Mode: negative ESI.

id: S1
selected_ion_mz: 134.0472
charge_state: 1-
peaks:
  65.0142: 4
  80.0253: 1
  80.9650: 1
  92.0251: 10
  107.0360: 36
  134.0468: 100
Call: C5H5N5, seen as [M-H]-; assigned to Adenine, Nc1nc[nH]c2ncnc1-2. Retention 3.8 min. Energy setting: 35.
Possible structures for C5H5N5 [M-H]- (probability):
- Adenine, Nc1nc[nH]c2ncnc1-2 (0.95)
- none of these (0.05)

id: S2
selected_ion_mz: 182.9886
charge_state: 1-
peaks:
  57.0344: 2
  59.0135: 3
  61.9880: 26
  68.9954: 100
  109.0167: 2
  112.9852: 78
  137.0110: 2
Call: The ion is C3HF6O2-. Retention 3.7 min. Energy setting: 35.

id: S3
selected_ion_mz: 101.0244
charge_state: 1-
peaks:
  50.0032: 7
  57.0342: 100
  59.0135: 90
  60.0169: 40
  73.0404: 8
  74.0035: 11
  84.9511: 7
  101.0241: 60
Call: Peaks explained: 59.0135 C2H3O2-, 57.0342 C3H5O-. The ion is C4H5O3-. Retention 3.7 min. Energy setting: 35.

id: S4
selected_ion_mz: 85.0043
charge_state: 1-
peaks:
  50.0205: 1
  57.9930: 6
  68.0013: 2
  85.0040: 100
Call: C2HN2O2-; most likely C2H2N2O2 as [M-H]-. No structure assigned. Retention 3.7 min. Energy setting: 35.

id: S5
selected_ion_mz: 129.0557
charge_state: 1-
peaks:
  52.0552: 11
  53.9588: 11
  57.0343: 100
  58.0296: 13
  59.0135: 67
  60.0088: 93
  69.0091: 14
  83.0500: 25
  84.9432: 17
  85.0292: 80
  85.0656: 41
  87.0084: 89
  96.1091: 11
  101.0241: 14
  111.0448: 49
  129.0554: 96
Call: The ion is C6H9O3-. Retention 3.7 min. Energy setting: 35.

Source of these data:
Organism: Homo sapiens
Instrument: Thermo Orbitrap Fusion Lumos Tribrid
This injection: clinical group: leukemia; material: pre-infusion CD19 CAR-T cells; method: HILIC negative mode; outcome: Long term responders; sample source: CAR-T cells
Dataset: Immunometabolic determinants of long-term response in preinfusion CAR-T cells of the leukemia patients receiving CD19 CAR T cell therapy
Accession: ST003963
